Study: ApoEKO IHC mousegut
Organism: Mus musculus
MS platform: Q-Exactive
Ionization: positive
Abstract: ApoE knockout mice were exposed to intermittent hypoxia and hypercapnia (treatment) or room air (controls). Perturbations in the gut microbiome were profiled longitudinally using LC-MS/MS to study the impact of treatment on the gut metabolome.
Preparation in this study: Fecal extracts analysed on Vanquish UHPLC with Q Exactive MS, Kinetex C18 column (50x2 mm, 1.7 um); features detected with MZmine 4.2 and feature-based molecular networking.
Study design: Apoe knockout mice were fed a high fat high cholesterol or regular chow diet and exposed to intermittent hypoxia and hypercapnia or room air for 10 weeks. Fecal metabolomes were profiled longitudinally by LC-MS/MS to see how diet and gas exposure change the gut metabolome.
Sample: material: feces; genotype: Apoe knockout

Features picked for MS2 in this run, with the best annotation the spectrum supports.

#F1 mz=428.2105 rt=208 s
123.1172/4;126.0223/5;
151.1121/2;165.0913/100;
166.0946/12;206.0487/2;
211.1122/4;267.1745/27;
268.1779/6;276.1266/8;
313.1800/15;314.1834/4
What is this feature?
Ion formula C21H34NO6S+; adduct and structure open.
Peak formulas, by exact mass: 123.1172 = C9H15+; 126.0223 = C2H8NO3S+; 165.0913 = C10H13O2+; 211.1122 = C15H15O+; 267.1745 = C19H23O+ (loss of C2H11NO5S); 276.1266 = C12H22NO4S+ (loss of C9H12O2); 313.1800 = C20H25O3+ (loss of CH9NO3S)

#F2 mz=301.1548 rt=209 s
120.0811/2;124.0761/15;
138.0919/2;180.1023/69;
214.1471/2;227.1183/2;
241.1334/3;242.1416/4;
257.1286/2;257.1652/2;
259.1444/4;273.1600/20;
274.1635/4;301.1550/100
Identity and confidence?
Ion formula C17H21N2O3+; adduct and structure open. Possibly formed in the source.
Peak formulas, by exact mass: 124.0761 = C7H10NO+ (loss of C10H11NO2); 180.1023 = C10H14NO2+ (loss of C7H7NO); 259.1444 = C15H19N2O2+ (loss of C2H2O); 273.1600 = C16H21N2O2+ (loss of CO); 301.1550 = C17H21N2O3+ (precursor)

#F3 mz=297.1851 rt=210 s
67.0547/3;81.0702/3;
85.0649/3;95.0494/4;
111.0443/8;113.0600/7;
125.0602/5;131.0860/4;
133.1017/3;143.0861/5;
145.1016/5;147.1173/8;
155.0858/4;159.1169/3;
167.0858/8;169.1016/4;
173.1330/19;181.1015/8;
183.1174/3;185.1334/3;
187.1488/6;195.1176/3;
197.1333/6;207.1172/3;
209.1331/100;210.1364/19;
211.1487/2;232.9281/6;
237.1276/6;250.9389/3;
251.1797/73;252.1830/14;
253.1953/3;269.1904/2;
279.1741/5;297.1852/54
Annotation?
Likely formula C20H24O2 ([M+H]+, ion C20H25O2+).
Peak formulas, by exact mass: 111.0443 = C6H7O2+ (loss of C14H18); 113.0600 = C6H9O2+ (loss of C14H16); 125.0602 = C7H9O2+ (loss of C13H16); 131.0860 = C10H11+ (loss of C10H14O2); 143.0861 = C11H11+ (loss of C9H14O2); 145.1016 = C11H13+ (loss of C9H12O2); 147.1173 = C11H15+ (loss of C9H10O2); 167.0858 = C13H11+ (loss of C7H14O2); 173.1330 = C13H17+ (loss of C7H8O2); 181.1015 = C14H13+ (loss of C6H12O2); 187.1488 = C14H19+ (loss of C6H6O2); 197.1333 = C15H17+ (loss of C5H8O2); 209.1331 = C16H17+ (loss of C4H8O2); 237.1276 = C17H17O+ (loss of C3H8O); 251.1797 = C19H23+ (loss of CH2O2); 279.1741 = C20H23O+ (loss of H2O); 297.1852 = C20H25O2+ (precursor)
Ranked candidates for C20H24O2 [M+H]+: 0.44 CC(C)c1ccc2c(c1)CCC1C3=C(CCC21C)C(=O)OC3; 0.56 other

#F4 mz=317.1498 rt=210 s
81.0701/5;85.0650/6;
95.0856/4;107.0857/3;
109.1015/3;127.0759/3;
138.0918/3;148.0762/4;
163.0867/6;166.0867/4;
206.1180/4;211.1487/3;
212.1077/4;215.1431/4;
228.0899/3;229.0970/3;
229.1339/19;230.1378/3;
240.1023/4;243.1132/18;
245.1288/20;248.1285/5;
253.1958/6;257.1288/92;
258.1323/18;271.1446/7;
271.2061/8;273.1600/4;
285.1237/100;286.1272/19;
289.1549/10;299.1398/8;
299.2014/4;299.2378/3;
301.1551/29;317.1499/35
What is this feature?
Ion formula C17H21N2O4+; adduct and structure open.
Peak formulas, by exact mass: 81.0701 = C6H9+; 85.0650 = C5H9O+; 148.0762 = C9H10NO+ (loss of C8H11NO3); 163.0867 = C9H11N2O+ (loss of C8H10O3); 166.0867 = C9H12NO2+ (loss of C8H9NO2); 212.1077 = C14H14NO+ (loss of C3H7NO3); 229.1339 = C14H17N2O+ (loss of C3H4O3); 243.1132 = C14H15N2O2+ (loss of C3H6O2); 245.1288 = C14H17N2O2+ (loss of C3H4O2); 248.1285 = C14H18NO3+ (loss of C3H3NO); 257.1288 = C15H17N2O2+ (loss of C2H4O2); 271.1446 = C16H19N2O2+ (loss of CH2O2); 273.1600 = C16H21N2O2+ (loss of CO2); 285.1237 = C16H17N2O3+ (loss of CH4O); 289.1549 = C16H21N2O3+ (loss of CO); 299.1398 = C17H19N2O3+ (loss of H2O); 317.1499 = C17H21N2O4+ (precursor)

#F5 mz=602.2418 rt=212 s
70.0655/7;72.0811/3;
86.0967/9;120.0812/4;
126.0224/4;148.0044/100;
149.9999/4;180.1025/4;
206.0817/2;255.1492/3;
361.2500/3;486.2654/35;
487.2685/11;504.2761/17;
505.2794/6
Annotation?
taurodeoxycholic acid 3-sulfate, CC(CCC(=O)NCCS(=O)(=O)O)C1CCC2C3CCC4CC(OS(=O)(=O)O)CCC4(C)C3CC(O)C12C or a close isomer (C26H45NO9S2, [M+Na]+).
Peak formulas, by exact mass: 70.0655 = C4H8N+; 86.0967 = C5H12N+; 120.0812 = C8H10N+; 148.0044 = C2H7NNaO3S+; 486.2654 = C25H42O7S+•; 504.2761 = C26H43NNaO5S+ (loss of H2O4S)
Ranked candidates for C26H45NO9S2 [M+Na]+: 0.34 taurodeoxycholic acid 3-sulfate, CC(CCC(=O)NCCS(=O)(=O)O)C1CCC2C3CCC4CC(OS(=O)(=O)O)CCC4(C)C3CC(O)C12C; 0.08 Taurochenodeoxycholic acid 3-sulfate, CC(CCC(=O)NCCS(=O)(=O)O)C1CCC2C3C(O)CC4CC(OS(=O)(=O)O)CCC4(C)C3CCC12C; 0.05 Taurochenodeoxycholic acid 7-sulfate, CC(CCC(=O)NCCS(=O)(=O)O)C1CCC2C3C(OS(=O)(=O)O)CC4CC(O)CCC4(C)C3CCC12C; 0.53 other

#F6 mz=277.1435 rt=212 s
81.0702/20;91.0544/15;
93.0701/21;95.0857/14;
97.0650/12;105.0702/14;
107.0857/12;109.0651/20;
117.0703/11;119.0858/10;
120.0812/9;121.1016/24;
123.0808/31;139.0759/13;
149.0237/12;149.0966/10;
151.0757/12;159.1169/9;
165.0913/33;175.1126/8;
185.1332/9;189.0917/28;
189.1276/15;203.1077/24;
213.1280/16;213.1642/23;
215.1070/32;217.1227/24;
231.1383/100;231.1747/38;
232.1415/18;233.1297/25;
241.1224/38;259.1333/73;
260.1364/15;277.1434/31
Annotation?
Ion formula C16H21O4+; adduct and structure open.
Peak formulas, by exact mass: 81.0702 = C6H9+ (loss of C10H12O4); 91.0544 = C7H7+ (loss of C9H14O4); 93.0701 = C7H9+ (loss of C9H12O4); 95.0857 = C7H11+ (loss of C9H10O4); 97.0650 = C6H9O+ (loss of C10H12O3); 105.0702 = C8H9+ (loss of C8H12O4); 107.0857 = C8H11+ (loss of C8H10O4); 109.0651 = C7H9O+ (loss of C9H12O3); 117.0703 = C9H9+ (loss of C7H12O4); 119.0858 = C9H11+ (loss of C7H10O4); 121.1016 = C9H13+ (loss of C7H8O4); 123.0808 = C8H11O+ (loss of C8H10O3); 139.0759 = C8H11O2+ (loss of C8H10O2); 149.0237 = C8H5O3+ (loss of C8H16O); 149.0966 = C10H13O+ (loss of C6H8O3); 151.0757 = C9H11O2+ (loss of C7H10O2); 159.1169 = C12H15+ (loss of C4H6O4); 165.0913 = C10H13O2+ (loss of C6H8O2); 175.1126 = C12H15O+ (loss of C4H6O3); 185.1332 = C14H17+ (loss of C2H4O4); 189.0917 = C12H13O2+ (loss of C4H8O2); 189.1276 = C13H17O+ (loss of C3H4O3); 203.1077 = C13H15O2+ (loss of C3H6O2); 213.1280 = C15H17O+ (loss of CH2O2 + H2O); 215.1070 = C14H15O2+ (loss of C2H6O2); 217.1227 = C14H17O2+ (loss of C2H4O2); 231.1383 = C15H19O2+ (loss of CH2O2); 241.1224 = C16H17O2+ (loss of 2 H2O); 259.1333 = C16H19O3+ (loss of H2O); 277.1434 = C16H21O4+ (precursor)
Ranked candidates: 0.17 CC1=C(C)C(=O)C(CCC2(C)CCC(=O)O2)=C(C)C1=O as [M+H]+; 0.11 Tocopheronic acid, CC1=C(C)C(=O)C(CCC(C)(O)CCC(=O)O)=C(C)C1=O as [M+H-H2O]+; 0.09 CC(=CCC1=C(C)C(=O)C(C)=C(C)C1=O)CCC(=O)O as [M+H]+; 0.63 other

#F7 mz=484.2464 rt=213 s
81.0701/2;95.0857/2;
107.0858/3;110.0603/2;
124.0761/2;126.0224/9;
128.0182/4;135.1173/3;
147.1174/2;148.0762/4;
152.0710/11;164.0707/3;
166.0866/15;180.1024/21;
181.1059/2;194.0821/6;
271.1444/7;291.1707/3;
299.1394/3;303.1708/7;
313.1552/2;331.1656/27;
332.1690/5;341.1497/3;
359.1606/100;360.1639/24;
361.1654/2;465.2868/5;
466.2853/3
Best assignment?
Likely formula C26H33N3O6 ([M+H]+, ion C26H34N3O6+).
Peak formulas, by exact mass: 148.0762 = C9H10NO+; 152.0710 = C8H10NO2+; 166.0866 = C9H12NO2+; 180.1024 = C10H14NO2+; 194.0821 = C10H12NO3+; 271.1444 = C16H19N2O2+; 303.1708 = C17H23N2O3+ (loss of C9H11NO3); 331.1656 = C18H23N2O4+ (loss of C8H11NO2); 359.1606 = C19H23N2O5+ (loss of C7H11NO)

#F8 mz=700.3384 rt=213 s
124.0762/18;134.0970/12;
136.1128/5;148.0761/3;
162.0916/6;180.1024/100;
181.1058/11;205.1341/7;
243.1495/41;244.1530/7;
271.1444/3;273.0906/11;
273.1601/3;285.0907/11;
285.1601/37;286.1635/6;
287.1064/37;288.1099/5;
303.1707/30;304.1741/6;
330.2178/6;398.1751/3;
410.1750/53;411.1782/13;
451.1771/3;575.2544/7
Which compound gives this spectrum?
Likely formula C35H49N5O8S ([M+H]+, ion C35H50N5O8S+).
Peak formulas, by exact mass: 124.0762 = C7H10NO+; 134.0970 = C9H12N+; 136.1128 = C9H14N+; 162.0916 = C10H12NO+; 180.1024 = C10H14NO2+; 205.1341 = C12H17N2O+; 243.1495 = C15H19N2O+; 303.1707 = C17H23N2O3+; 330.2178 = C19H28N3O2+; 410.1750 = C19H28N3O5S+; 575.2544 = C28H39N4O7S+ (loss of C7H11NO)
Ranked candidates for C35H49N5O8S [M+H]+: 0.06 CCC1=C(C)C(Cc2[nH]c(Cc3[nH]c(CC4NC(=O)C(C)=C4CC)c(C)c3CCC(=O)O)c(CCC(=O)NCCS(=O)(=O)O)c2C)NC1=O (in silico); 0.05 CCC1=C(C)C(Cc2[nH]c(Cc3[nH]c(CC4NC(=O)C(C)=C4CC)c(C)c3CCC(=O)NCCS(=O)(=O)O)c(CCC(=O)O)c2C)NC1=O (in silico); 0.89 other

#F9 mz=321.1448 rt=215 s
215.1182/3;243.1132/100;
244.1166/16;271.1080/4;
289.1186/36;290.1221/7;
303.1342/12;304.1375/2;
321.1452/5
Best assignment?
Likely formula C16H20N2O5 ([M+H]+, ion C16H21N2O5+).
Peak formulas, by exact mass: 243.1132 = C14H15N2O2+ (loss of C2H6O3); 271.1080 = C15H15N2O3+ (loss of CH6O2); 289.1186 = C15H17N2O4+ (loss of CH4O); 303.1342 = C16H19N2O4+ (loss of H2O); 321.1452 = C16H21N2O5+ (precursor)

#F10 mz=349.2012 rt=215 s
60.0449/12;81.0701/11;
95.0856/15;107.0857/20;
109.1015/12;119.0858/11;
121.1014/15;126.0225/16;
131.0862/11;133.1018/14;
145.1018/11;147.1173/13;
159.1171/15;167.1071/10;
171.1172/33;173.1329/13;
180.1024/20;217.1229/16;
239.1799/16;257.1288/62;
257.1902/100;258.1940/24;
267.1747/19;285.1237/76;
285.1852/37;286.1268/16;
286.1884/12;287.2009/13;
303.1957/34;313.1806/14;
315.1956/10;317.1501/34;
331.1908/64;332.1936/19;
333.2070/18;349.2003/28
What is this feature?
Likely formula C20H28O5 ([M+H]+, ion C20H29O5+).
Peak formulas, by exact mass: 81.0701 = C6H9+; 95.0856 = C7H11+; 107.0857 = C8H11+; 109.1015 = C8H13+; 119.0858 = C9H11+; 121.1014 = C9H13+; 131.0862 = C10H11+; 133.1018 = C10H13+; 145.1018 = C11H13+; 147.1173 = C11H15+; 159.1171 = C12H15+ (loss of C8H14O5); 167.1071 = C10H15O2+ (loss of C10H14O3); 171.1172 = C13H15+ (loss of C7H14O5); 173.1329 = C13H17+ (loss of C7H12O5); 217.1229 = C14H17O2+ (loss of C6H12O3); 239.1799 = C18H23+ (loss of C2H6O5); 257.1902 = C18H25O+ (loss of C2H4O4); 267.1747 = C19H23O+ (loss of CH6O4); 285.1852 = C19H25O2+ (loss of CH2O2 + H2O); 287.2009 = C19H27O2+ (loss of CH2O3); 303.1957 = C19H27O3+ (loss of CH2O2); 313.1806 = C20H25O3+ (loss of 2 H2O); 331.1908 = C20H27O4+ (loss of H2O); 349.2003 = C20H29O5+ (precursor)
Ranked candidates for C20H28O5 [M+H]+: 0.18 Gibberellin A53, C=C1CC23CC1(O)CCC2C1(C)CCCC(C)(C(=O)O)C1C3C(=O)O; 0.82 other

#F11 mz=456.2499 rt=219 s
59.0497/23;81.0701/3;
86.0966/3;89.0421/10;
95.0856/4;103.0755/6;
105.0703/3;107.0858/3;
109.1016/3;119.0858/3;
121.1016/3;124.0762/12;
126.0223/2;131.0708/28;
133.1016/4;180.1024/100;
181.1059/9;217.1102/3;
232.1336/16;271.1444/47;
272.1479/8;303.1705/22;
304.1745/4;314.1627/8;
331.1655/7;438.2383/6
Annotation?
Ion formula C25H34N3O5+; adduct and structure open.
Peak formulas, by exact mass: 59.0497 = C3H7O+; 103.0755 = C5H11O2+; 124.0762 = C7H10NO+; 131.0708 = C6H11O3+; 180.1024 = C10H14NO2+; 232.1336 = C14H18NO2+; 271.1444 = C16H19N2O2+ (loss of C9H15NO3); 303.1705 = C17H23N2O3+ (loss of C8H11NO2); 331.1655 = C18H23N2O4+ (loss of C7H11NO); 438.2383 = C25H32N3O4+ (loss of H2O)

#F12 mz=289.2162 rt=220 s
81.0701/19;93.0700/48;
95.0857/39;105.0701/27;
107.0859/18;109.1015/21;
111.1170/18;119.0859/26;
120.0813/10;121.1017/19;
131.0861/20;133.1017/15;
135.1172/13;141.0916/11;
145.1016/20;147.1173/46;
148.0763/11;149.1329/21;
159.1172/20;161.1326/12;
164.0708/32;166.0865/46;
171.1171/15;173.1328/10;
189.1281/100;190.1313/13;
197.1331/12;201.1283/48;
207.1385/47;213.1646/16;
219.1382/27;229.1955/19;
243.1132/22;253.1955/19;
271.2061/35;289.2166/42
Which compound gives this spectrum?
Precursor ion composition C19H29O2+; no structure assigned.
Peak formulas, by exact mass: 81.0701 = C6H9+; 93.0700 = C7H9+ (loss of C12H20O2); 95.0857 = C7H11+ (loss of C12H18O2); 105.0701 = C8H9+ (loss of C11H20O2); 107.0859 = C8H11+ (loss of C11H18O2); 109.1015 = C8H13+ (loss of C11H16O2); 111.1170 = C8H15+ (loss of C11H14O2); 119.0859 = C9H11+ (loss of C10H18O2); 121.1017 = C9H13+ (loss of C10H16O2); 131.0861 = C10H11+ (loss of C9H18O2); 133.1017 = C10H13+ (loss of C9H16O2); 135.1172 = C10H15+ (loss of C9H14O2); 141.0916 = C8H13O2+ (loss of C11H16); 145.1016 = C11H13+ (loss of C8H16O2); 147.1173 = C11H15+ (loss of C8H14O2); 149.1329 = C11H17+ (loss of C8H12O2); 159.1172 = C12H15+ (loss of C7H14O2); 161.1326 = C12H17+ (loss of C7H12O2); 171.1171 = C13H15+ (loss of C6H14O2); 173.1328 = C13H17+ (loss of C6H12O2); 189.1281 = C13H17O+ (loss of C6H12O); 201.1283 = C14H17O+ (loss of C5H12O); 207.1385 = C13H19O2+ (loss of C6H10); 213.1646 = C16H21+ (loss of C3H8O2); 219.1382 = C14H19O2+ (loss of C5H10); 229.1955 = C17H25+ (loss of C2H4O2); 253.1955 = C19H25+ (loss of 2 H2O); 271.2061 = C19H27O+ (loss of H2O); 289.2166 = C19H29O2+ (precursor)
